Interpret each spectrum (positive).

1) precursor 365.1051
ions = [(62.0213, 3), (70.0130, 3), (94.9969, 2, "CH3O5+"), (110.0115, 3), (113.0092, 3), (128.0112, 3), (143.0212, 3), (145.0320, 2), (178.9732, 2), (185.0415, 14, "C6H10NaO5+ loss of C6H12O6"), (196.9765, 3), (197.0302, 3), (202.8197, 2), (203.0515, 49, "C6H12NaO6+ loss of C6H10O5"), (204.0531, 4), (229.9836, 3), (240.9531, 2), (245.0553, 5), (273.0756, 2), (280.0959, 2), (297.9973, 2), (365.1060, 100, "precursor")]
What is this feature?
The ion is C12H22NaO11+. Class: Organooxygen compounds. It comes off at 73 s.

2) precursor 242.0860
ions = [(45.0335, 11, "C2H5O+ loss of C5H11NO7"), (53.0388, 8, "C4H5+ loss of C3H11NO8"), (55.0179, 20, "C3H3O+ loss of C4H13NO7"), (57.0336, 52, "C3H5O+ loss of C4H11NO7"), (58.0647, 12), (59.0123, 8, "C2H3O2+ loss of C5H13NO6"), (73.0290, 13, "C3H5O2+ loss of C4H11NO6"), (85.0279, 8, "C4H5O2+ loss of C3H11NO6"), (87.0413, 18), (87.0545, 8), (98.0951, 8), (101.0232, 35, "C4H5O3+ loss of C3H11NO5"), (115.0394, 32, "C5H7O3+ loss of C2H9NO5"), (129.0184, 100, "C5H5O4+ loss of C2H11NO4"), (130.0211, 12), (133.0480, 9), (143.0330, 57, "C6H7O4+ loss of CH9NO4"), (157.0135, 76, "C6H5O5+ loss of CH11NO3"), (161.0457, 42), (171.0281, 17, "C7H7O5+ loss of H9NO3"), (189.0385, 89, "C7H9O6+ loss of 2 H2O + NH3"), (190.0383, 11)]
Identity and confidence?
Ion C7H16NO8+, likely [M+NH4]+ of C7H12O8; structure open. It comes off at 81 s.

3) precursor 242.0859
ions = [(45.0335, 33, "C2H5O+ loss of C5H11NO7"), (55.0178, 16, "C3H3O+ loss of C4H13NO7"), (57.0345, 25), (69.0354, 10), (71.0126, 9, "C3H3O2+ loss of C4H13NO6"), (73.0283, 9, "C3H5O2+ loss of C4H11NO6"), (84.0807, 15), (87.0068, 11, "C3H3O3+ loss of C4H13NO5"), (101.0229, 62, "C4H5O3+ loss of C3H11NO5"), (115.0387, 64, "C5H7O3+ loss of C2H9NO5"), (119.0330, 10, "C4H7O4+ loss of C3H9NO4"), (124.0641, 10), (129.0185, 100, "C5H5O4+ loss of C2H11NO4"), (133.0488, 14, "C5H9O4+ loss of C2H7NO4"), (141.0194, 10), (143.0338, 87, "C6H7O4+ loss of CH9NO4"), (144.0344, 15), (157.0113, 50), (158.0146, 10), (161.0449, 21, "C6H9O5+ loss of CH7NO3"), (189.0384, 96, "C7H9O6+ loss of 2 H2O + NH3"), (190.0421, 10)]
Identity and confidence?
Ion C7H16NO8+, likely [M+NH4]+ of C7H12O8; structure open. It comes off at 81 s.

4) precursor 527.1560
ions = [(123.0575, 6), (132.0292, 4), (139.0376, 6, "C7H7O3+"), (143.0143, 9), (167.0370, 7), (182.9957, 5), (189.1339, 6), (203.0532, 17, "C8H11O6+"), (250.0581, 7), (257.0544, 5), (259.0530, 6), (264.0790, 14), (266.7464, 4), (273.0798, 10, "C8H17O10+"), (274.0822, 6), (285.9819, 5), (290.8025, 7), (354.1101, 12), (355.1060, 7), (365.1043, 62, "C12H22NaO11+ loss of C6H10O5"), (366.1144, 7, "C14H22O11+•"), (527.1566, 100, "precursor")]
Which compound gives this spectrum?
The ion is C18H32NaO16+. Class: Organooxygen compounds. It comes off at 90 s.

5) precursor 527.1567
ions = [(69.0354, 7), (87.0395, 8), (97.0267, 7, "C3H6NaO2+"), (145.0510, 18), (156.0180, 11), (203.0524, 8, "C6H12NaO6+"), (204.9780, 6), (235.0573, 6), (245.9079, 6), (273.0822, 7, "C8H17O10+"), (274.0769, 7), (347.0947, 14, "C12H20NaO10+ loss of C6H12O6"), (348.0983, 8), (354.1087, 11), (365.1065, 68), (366.1097, 11), (368.9366, 8), (390.9893, 10), (406.0654, 9), (411.0882, 6), (425.1077, 7), (527.1569, 100, "precursor")]
Best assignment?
The ion is C18H32NaO16+. Class: Organooxygen compounds. It comes off at 92 s.

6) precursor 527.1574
ions = [(85.0322, 6), (129.9613, 7), (145.0062, 7), (145.0490, 8, "C6H9O4+"), (164.0030, 7), (185.0255, 7), (196.0008, 6), (203.0518, 20, "C6H12NaO6+"), (218.9281, 9), (245.0592, 6, "C17H9O2+"), (245.9235, 8), (247.0517, 6), (259.0356, 8), (266.9285, 6), (269.9428, 6), (347.1014, 9), (365.1059, 60), (366.1115, 7), (385.9546, 6), (397.0429, 8), (413.0499, 6), (527.1569, 100, "precursor")]
Identity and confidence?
The ion is C18H32NaO16+. Class: Organooxygen compounds. It comes off at 93 s.

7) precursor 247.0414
ions = [(46.0287, 9), (48.0370, 11), (53.0010, 15), (68.0549, 11), (73.0273, 25, "C3H5O2+ loss of C4H7NaO6"), (80.0484, 10), (80.9745, 11), (98.8900, 8), (98.9835, 55), (101.0104, 9), (110.0249, 9), (113.0071, 11, "CH5O6+ loss of C6H7NaO2"), (143.0324, 9), (146.0451, 13), (148.0257, 8), (155.0083, 15), (175.9119, 8), (187.0257, 10), (195.0176, 9), (218.0386, 13), (229.0324, 73, "C7H10NaO7+ loss of H2O"), (247.0419, 100, "precursor")]
Best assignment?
Ion C7H12NaO8+, likely [M+Na]+ of C7H12O8; structure open. This ion alone may not settle the call. It comes off at 93 s.

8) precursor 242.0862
ions = [(45.0325, 27, "C2H5O+ loss of C5H11NO7"), (55.0185, 10, "C3H3O+ loss of C4H13NO7"), (57.0345, 27), (69.0331, 14, "C4H5O+ loss of C3H11NO7"), (71.0125, 36, "C3H3O2+ loss of C4H13NO6"), (73.0284, 10, "C3H5O2+ loss of C4H11NO6"), (83.0133, 13, "C4H3O2+ loss of C3H13NO6"), (98.9824, 25), (101.0222, 24, "C4H5O3+ loss of C3H11NO5"), (105.0148, 11), (115.0385, 48, "C5H7O3+ loss of C2H9NO5"), (119.9153, 12), (129.0196, 66), (131.0315, 10), (133.0511, 18), (143.0333, 50, "C6H7O4+ loss of CH9NO4"), (157.0123, 62, "C6H5O5+ loss of CH11NO3"), (159.0316, 13), (161.0445, 62, "C6H9O5+ loss of CH7NO3"), (171.0279, 14, "C7H7O5+ loss of H9NO3"), (189.0379, 100, "C7H9O6+ loss of 2 H2O + NH3"), (203.0506, 11)]
What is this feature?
Ion C7H16NO8+, likely [M+NH4]+ of C7H12O8; structure open. It comes off at 93 s.

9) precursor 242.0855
ions = [(45.0340, 30, "C2H5O+ loss of C5H11NO7"), (53.0036, 11), (55.0176, 10, "C3H3O+ loss of C4H13NO7"), (70.0644, 10), (71.0109, 9), (87.0214, 9), (98.9836, 9), (101.0230, 14, "C4H5O3+ loss of C3H11NO5"), (111.0065, 13, "C5H3O3+ loss of C2H13NO5"), (113.0243, 9), (115.0397, 41), (123.0679, 9), (129.0174, 100, "C5H5O4+ loss of C2H11NO4"), (143.0336, 70, "C6H7O4+ loss of CH9NO4"), (157.0138, 61), (159.0228, 13), (161.0423, 34), (162.0517, 14), (171.0264, 11), (183.0486, 10, "C5H11O7+ loss of C2H5NO"), (189.0379, 78, "C7H9O6+ loss of 2 H2O + NH3"), (190.0430, 13)]
Which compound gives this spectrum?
Ion C7H16NO8+, likely [M+NH4]+ of C7H12O8; structure open. It comes off at 94 s.

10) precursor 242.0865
ions = [(45.0442, 16), (55.0187, 28), (57.0334, 40, "C3H5O+ loss of C4H11NO7"), (76.0465, 8), (81.0347, 11), (98.9825, 13), (101.0235, 28, "C4H5O3+ loss of C3H11NO5"), (106.0218, 11), (115.0374, 39), (125.0264, 11), (129.0181, 100, "C5H5O4+ loss of C2H11NO4"), (130.0224, 16), (133.0491, 20, "C5H9O4+ loss of C2H7NO4"), (143.0333, 67, "C6H7O4+ loss of CH9NO4"), (144.0343, 14), (157.0128, 84, "C6H5O5+ loss of CH11NO3"), (159.0308, 12), (161.0441, 90, "C6H9O5+ loss of CH7NO3"), (171.0313, 18), (175.0236, 11, "C6H7O6+ loss of CH9NO2"), (183.0532, 10), (189.0390, 70, "C7H9O6+ loss of 2 H2O + NH3")]
What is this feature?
Ion C7H16NO8+, likely [M+NH4]+ of C7H12O8; structure open. It comes off at 102 s.

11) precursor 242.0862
ions = [(45.0323, 31), (55.0182, 11, "C3H3O+ loss of C4H13NO7"), (57.0336, 18, "C3H5O+ loss of C4H11NO7"), (58.0675, 13), (71.0122, 23, "C3H3O2+ loss of C4H13NO6"), (73.0275, 11, "C3H5O2+ loss of C4H11NO6"), (87.0425, 26), (89.0234, 13, "C3H5O3+ loss of C4H11NO5"), (97.0288, 16, "C5H5O2+ loss of C2H11NO6"), (98.9829, 32), (101.0231, 25, "C4H5O3+ loss of C3H11NO5"), (109.0279, 12, "C6H5O2+ loss of CH11NO6"), (115.0391, 26, "C5H7O3+ loss of C2H9NO5"), (128.9265, 13), (129.0170, 100, "C5H5O4+ loss of C2H11NO4"), (133.0480, 13), (143.0322, 50), (157.0119, 56, "C6H5O5+ loss of CH11NO3"), (161.0452, 22), (183.0548, 11), (189.0380, 77, "C7H9O6+ loss of 2 H2O + NH3"), (207.0487, 19, "C7H11O7+ loss of H2O + NH3")]
Best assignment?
Ion C7H16NO8+, likely [M+NH4]+ of C7H12O8; structure open. It comes off at 104 s.

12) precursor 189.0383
ions = [(45.0328, 50, "C2H5O+ loss of C5H4O5"), (55.0175, 81, "C3H3O+ loss of C4H6O5"), (57.0338, 100, "C3H5O+ loss of C4H4O5"), (57.0549, 7), (58.0354, 8), (71.0128, 25, "C3H3O2+ loss of C4H6O4"), (73.0287, 33, "C3H5O2+ loss of C4H4O4"), (83.0151, 13), (84.0432, 15), (84.9909, 9, "C3HO3+ loss of C4H8O3"), (100.9992, 12), (101.0232, 60, "C4H5O3+ loss of C3H4O3"), (103.0378, 9, "C4H7O3+ loss of C3H2O3"), (111.0021, 16), (115.0062, 10), (115.0397, 25), (121.0271, 10), (129.0164, 20), (145.0130, 7, "C5H5O5+ loss of C2H4O"), (157.0123, 21, "C6H5O5+ loss of CH4O"), (158.0162, 8), (163.0406, 8)]
What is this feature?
Ion C7H9O6+, likely [M+H]+ of C7H8O6; structure open. It comes off at 107 s.
Chance of each structure for C7H8O6 [M+H]+: 5-(1-hydroxy-2-methoxyethyl)oxolane-2,3,4-trione, COCC(O)C1OC(=O)C(=O)C1=O, p=0.05; COC1=C(O)C(=O)OC1C(=O)CO (in silico), p=0.04; COC(=O)C1OC(=O)C(O)=C1OC (in silico), p=0.04; other, p=0.87

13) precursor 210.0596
ions = [(48.9269, 4), (68.9972, 28, "C3HO2+ loss of C3H11NO5"), (87.0099, 5), (111.0070, 28, "C5H3O3+ loss of CH9NO4"), (114.9987, 6), (129.0178, 100, "C5H5O4+ loss of CH7NO3"), (139.0020, 40), (140.0059, 10), (147.0284, 17, "C5H7O5+ loss of CH5NO2"), (147.0664, 4), (157.0139, 58), (175.0256, 6)]
What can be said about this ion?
C6H8O7, seen as [M+NH4]+. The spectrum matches Citric acid, O=C(O)CC(O)(CC(=O)O)C(=O)O (MSI level 2). Class: Organic acids and derivatives > Carboxylic acids and derivatives. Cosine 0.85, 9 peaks. It comes off at 124 s.

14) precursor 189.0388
ions = [(45.0337, 20, "C2H5O+ loss of C5H4O5"), (55.0174, 21, "C3H3O+ loss of C4H6O5"), (55.0541, 9, "C4H7+ loss of C3H2O6"), (57.0335, 61, "C3H5O+ loss of C4H4O5"), (58.0373, 10), (71.0125, 13, "C3H3O2+ loss of C4H6O4"), (73.0302, 9), (75.0548, 11), (75.9741, 17), (82.0291, 9), (83.0149, 13), (100.0765, 31), (101.0235, 50, "C4H5O3+ loss of C3H4O3"), (101.0595, 16, "C5H9O2+ loss of C2O4"), (103.0305, 11), (110.0228, 28), (111.0071, 10, "C5H3O3+ loss of C2H6O3"), (128.9126, 14), (129.0176, 100, "C5H5O4+ loss of C2H4O2"), (142.0844, 16), (146.0825, 17), (157.0131, 38, "C6H5O5+ loss of CH4O")]
Identity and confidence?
The ion is C7H9O6+. It comes off at 126 s.
Chance of each structure for C7H8O6 [M+H]+: 2-oxopropanoyloxymethyl 2-oxopropanoate, CC(=O)C(=O)OCOC(=O)C(C)=O, p=0.14; 6-methoxy-2,4,5-trioxohexanoic acid, COCC(=O)C(=O)CC(=O)C(=O)O, p=0.11; methyl 5-hydroxy-3,4-dioxooxane-2-carboxylate, COC(=O)C1OCC(O)C(=O)C1=O, p=0.04; other, p=0.71

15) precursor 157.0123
ions = [(55.0177, 28, "C3H3O+ loss of C3H2O4"), (68.9972, 100, "C3HO2+ loss of C3H4O3"), (69.9993, 8), (111.0074, 100, "C5H3O3+ loss of CH2O2"), (111.0403, 4), (139.0022, 36), (142.0267, 4)]
What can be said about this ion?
Ion C6H5O5+, likely [M+H]+ of C6H4O5; structure open. It comes off at 130 s.
Chance of each structure for C6H4O5 [M+H]+: 4-hydroxy-6-oxopyran-2-carboxylic acid, O=C(O)c1cc(O)cc(=O)o1, p=0.09; 2-hydroxy-6-oxopyran-4-carboxylic acid, O=C(O)c1cc(O)oc(=O)c1, p=0.09; 4-hydroxy-6-oxopyran-3-carboxylic acid, O=C(O)c1coc(=O)cc1O, p=0.06; other, p=0.76

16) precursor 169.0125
ions = [(51.0227, 31, "C4H3+ loss of C3H2O5"), (68.9969, 10, "C3HO2+ loss of C4H4O3"), (71.0117, 6, "C3H3O2+ loss of C4H2O3"), (72.9393, 5), (95.0128, 37, "C5H3O2+ loss of C2H2O3"), (96.0172, 5), (97.0298, 8), (99.0050, 5), (123.0072, 100), (124.0120, 18), (136.0596, 4), (141.0187, 4, "C6H5O4+ loss of CO"), (142.0184, 6), (154.9418, 4)]
What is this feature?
Ion C7H5O5+, likely [M+H]+ of C7H4O5; structure open. It comes off at 130 s.
Chance of each structure for C7H4O5 [M+H]+: 3-(2,5-dioxofuran-3-yl)prop-2-enoic acid, O=C(O)C=CC1=CC(=O)OC1=O, p=0.19; 6-formyl-4-oxopyran-2-carboxylic acid, O=Cc1cc(=O)cc(C(=O)O)o1, p=0.06; O=Cc1cc(C(=O)O)oc(=O)c1 (in silico), p=0.05; O=Cc1ccc(C(=O)O)oc1=O (in silico), p=0.03; other, p=0.67

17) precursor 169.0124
ions = [(50.0147, 17, "C4H2+•"), (55.0241, 7), (58.0375, 8), (70.9943, 6), (71.0128, 8, "C3H3O2+ loss of C4H2O3"), (82.0296, 11), (95.0117, 14, "C5H3O2+ loss of C2H2O3"), (96.0202, 5), (97.0270, 5), (97.1132, 6), (98.0325, 10), (110.0247, 11), (111.0071, 10, "C5H3O3+ loss of C2H2O2"), (122.9713, 6), (123.0077, 100), (123.0476, 4), (128.0309, 5), (141.0188, 17, "C6H5O4+ loss of CO"), (142.0217, 5), (144.9854, 8), (159.0288, 7)]
Which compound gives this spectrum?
Ion C7H5O5+, likely [M+H]+ of C7H4O5; structure open. It comes off at 130 s.

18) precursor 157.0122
ions = [(44.9921, 5), (55.0184, 28, "C3H3O+ loss of C3H2O4"), (56.0210, 4), (67.0159, 4), (68.9974, 100, "C3HO2+ loss of C3H4O3"), (75.0178, 4), (108.0989, 6), (110.9724, 5), (111.0070, 86, "C5H3O3+ loss of CH2O2"), (112.0120, 6), (129.0188, 7, "C5H5O4+ loss of CO"), (139.0023, 29), (140.0037, 5)]
What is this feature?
Ion C6H5O5+, likely [M+H]+ of C6H4O5; structure open. It comes off at 131 s.
Chance of each structure for C6H4O5 [M+H]+: 4-hydroxy-6-oxopyran-2-carboxylic acid, O=C(O)c1cc(O)cc(=O)o1, p=0.09; 2-hydroxy-6-oxopyran-4-carboxylic acid, O=C(O)c1cc(O)oc(=O)c1, p=0.09; 4-hydroxy-6-oxopyran-3-carboxylic acid, O=C(O)c1coc(=O)cc1O, p=0.06; other, p=0.76

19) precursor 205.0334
ions = [(45.0334, 30, "C2H5O+ loss of C5H4O6"), (55.0179, 100, "C3H3O+ loss of C4H6O6"), (55.0536, 9, "C4H7+ loss of C3H2O7"), (56.0207, 11), (57.0339, 11, "C3H5O+ loss of C4H4O6"), (60.0454, 18), (83.0121, 46, "C4H3O2+ loss of C3H6O5"), (83.0486, 22, "C5H7O+ loss of C2H2O6"), (87.0450, 18), (101.0602, 21), (110.0257, 11), (112.0175, 11), (115.0386, 12, "C5H7O3+ loss of C2H2O4"), (116.0354, 10), (129.0524, 13), (130.0173, 12), (135.0225, 13), (141.0010, 11), (145.0154, 10), (146.0821, 31), (149.0065, 15), (160.0090, 9)]
What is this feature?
The ion is C7H9O7+. It comes off at 133 s.

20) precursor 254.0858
ions = [(45.0327, 11, "C2H5O+"), (55.0172, 9, "C3H3O+ loss of C5H13NO7"), (57.0336, 9, "C3H5O+ loss of C5H11NO7"), (59.0149, 9), (59.0489, 14, "C3H7O+ loss of C5H9NO7"), (71.0121, 42, "C3H3O2+ loss of C5H13NO6"), (91.0532, 11, "C7H7+ loss of CH9NO8"), (99.0430, 11, "C5H7O2+ loss of C3H9NO6"), (101.0209, 9), (103.0416, 21), (113.0214, 11), (129.0165, 19), (131.0342, 62, "C5H7O4+ loss of C3H9NO4"), (132.0522, 9), (141.0176, 11, "C6H5O4+ loss of C2H11NO4"), (145.0513, 13), (155.0813, 16), (159.0284, 100, "C6H7O5+ loss of C2H9NO3"), (159.0484, 10), (165.9921, 9), (167.0404, 9), (191.0494, 17)]
What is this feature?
The ion is C8H16NO8+. It comes off at 135 s.

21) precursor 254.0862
ions = [(45.0329, 11, "C2H5O+"), (59.0122, 5, "C2H3O2+ loss of C6H13NO6"), (71.0125, 20, "C3H3O2+ loss of C5H13NO6"), (95.0496, 5, "C6H7O+ loss of C2H9NO7"), (103.0387, 10, "C4H7O3+ loss of C4H9NO5"), (129.0176, 7, "C5H5O4+ loss of C3H11NO4"), (131.0329, 58, "C5H7O4+ loss of C3H9NO4"), (133.0471, 10), (141.0175, 14, "C6H5O4+ loss of C2H11NO4"), (141.0544, 4, "C7H9O3+ loss of CH7NO5"), (143.0333, 7, "C6H7O4+ loss of C2H9NO4"), (145.0494, 12, "C6H9O4+ loss of C2H7NO4"), (149.0457, 5), (157.0501, 8), (158.0536, 5), (159.0276, 100, "C6H7O5+ loss of C2H9NO3"), (160.0302, 4), (173.0483, 4), (176.0525, 5), (177.0347, 9), (191.0548, 8, "C7H11O6+ loss of CH5NO2"), (219.0533, 11)]
What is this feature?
Ion C8H16NO8+, likely [M+NH4]+ of C8H12O8; structure open. It comes off at 137 s.
Chance of each structure for C8H12O8 [M+NH4]+: COC(=O)C(O)C(O)(CC(=O)O)C(=O)OC, p=0.11; COC(=O)C1OC(O)C(O)OC1C(=O)OC (in silico), p=0.04; other, p=0.85

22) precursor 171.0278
ions = [(53.0386, 20, "C4H5+ loss of C3H2O5"), (56.0497, 10), (56.9683, 8), (66.0078, 7), (69.0338, 18, "C4H5O+ loss of C3H2O4"), (70.0284, 11), (79.0170, 29, "C5H3O+ loss of C2H4O4"), (81.0341, 90, "C5H5O+ loss of C2H2O4"), (87.0430, 8, "C4H7O2+ loss of C3O3"), (97.0318, 15), (107.0116, 97), (109.0280, 100, "C6H5O2+ loss of CH2O3"), (111.0044, 12), (111.0446, 13), (114.9716, 8), (124.0472, 14), (124.1124, 14), (125.0237, 56, "C6H5O3+ loss of CH2O2"), (127.0388, 50, "C6H7O3+ loss of CO2"), (135.0050, 19), (143.1190, 8), (153.0163, 77)]
Identity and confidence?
Best structure, with high confidence: Gallic acid, O=C(O)c1cc(O)c(O)c(O)c1 (C7H6O5, [M+H]+). Class: Benzene and substituted derivatives. It comes off at 138 s.
Chance of each structure for C7H6O5 [M+H]+: Gallic acid, O=C(O)c1cc(O)c(O)c(O)c1, p=0.96; other, p=0.04

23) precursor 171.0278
ions = [(51.0233, 12), (53.0368, 9), (56.0503, 7), (57.0330, 5), (69.0181, 6), (69.0326, 13, "C4H5O+ loss of C3H2O4"), (71.9019, 6), (81.0329, 52, "C5H5O+ loss of C2H2O4"), (82.0294, 7), (85.9101, 7), (87.0063, 5), (97.0297, 6), (107.0128, 47), (107.0395, 5), (109.0277, 100, "C6H5O2+ loss of CH2O3"), (124.0087, 6), (125.0233, 39, "C6H5O3+ loss of CH2O2"), (127.0425, 14), (135.0111, 7), (137.0349, 19), (153.0184, 55, "C7H5O4+ loss of H2O"), (154.0192, 9)]
What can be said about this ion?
Tentative: Gallic acid (C7H6O5, [M+H]+), c1c(C(=O)O)cc(O)c(O)c1O, or a close isomer. Class: Benzene and substituted derivatives. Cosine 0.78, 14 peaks. It comes off at 138 s.

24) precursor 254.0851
ions = [(45.0337, 21, "C2H5O+"), (59.0115, 6), (61.0285, 10, "C2H5O2+ loss of C6H11NO6"), (71.0119, 12, "C3H3O2+ loss of C5H13NO6"), (71.0364, 6), (85.0256, 6), (103.0369, 9), (113.0239, 6, "C5H5O3+ loss of C3H11NO5"), (129.0158, 8), (131.0344, 35, "C5H7O4+ loss of C3H9NO4"), (141.0178, 10, "C6H5O4+ loss of C2H11NO4"), (143.0321, 5), (145.0492, 10, "C6H9O4+ loss of C2H7NO4"), (157.0485, 5, "C7H9O4+ loss of CH7NO4"), (159.0288, 100, "C6H7O5+ loss of C2H9NO3"), (169.0134, 9, "C7H5O5+ loss of CH11NO3"), (177.0419, 6), (191.0532, 14), (201.0366, 8), (202.0894, 5), (219.0524, 12), (220.0502, 6)]
Which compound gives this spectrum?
Ion C8H16NO8+, likely [M+NH4]+ of C8H12O8; structure open. It comes off at 138 s.
Chance of each structure for C8H12O8 [M+NH4]+: COC(=O)C(O)C(O)(CC(=O)O)C(=O)OC, p=0.11; COC(=O)C1OC(O)C(O)OC1C(=O)OC (in silico), p=0.04; other, p=0.85

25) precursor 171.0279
ions = [(51.0222, 12, "C4H3+ loss of C3H4O5"), (53.0391, 18, "C4H5+ loss of C3H2O5"), (55.0177, 12, "C3H3O+ loss of C4H4O4"), (62.0409, 8), (69.0349, 22), (79.0165, 15), (80.0502, 10), (81.0331, 93, "C5H5O+ loss of C2H2O4"), (82.0285, 20), (84.9917, 8), (97.0279, 22, "C5H5O2+ loss of C2H2O3"), (107.0123, 87), (109.0279, 100, "C6H5O2+ loss of CH2O3"), (110.0306, 18), (121.0099, 9), (124.0079, 10), (125.0235, 33, "C6H5O3+ loss of CH2O2"), (127.0395, 33, "C6H7O3+ loss of CO2"), (135.0072, 10), (137.0347, 23), (153.0188, 65, "C7H5O4+ loss of H2O"), (171.0274, 13, "precursor")]
What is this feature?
Level 3: C7H6O5 | [M+H]+ | Gallic acid or isomer | O=C(O)c1cc(O)c(O)c(O)c1. Compound class: Benzene and substituted derivatives. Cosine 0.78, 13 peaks. It comes off at 139 s.

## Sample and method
Organism or sample type: Nepenthes x ventrata
Mass spectrometer: Bruker Daltonics maXis series
Study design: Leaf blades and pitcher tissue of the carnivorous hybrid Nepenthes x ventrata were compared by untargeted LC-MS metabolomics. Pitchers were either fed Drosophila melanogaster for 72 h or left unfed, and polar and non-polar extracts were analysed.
This injection: extract: polar (methanol buffer); method: concentrated injection, positive mode; time: 72 h; material: pitcher tissue; treatment: untreated (no prey)
Project: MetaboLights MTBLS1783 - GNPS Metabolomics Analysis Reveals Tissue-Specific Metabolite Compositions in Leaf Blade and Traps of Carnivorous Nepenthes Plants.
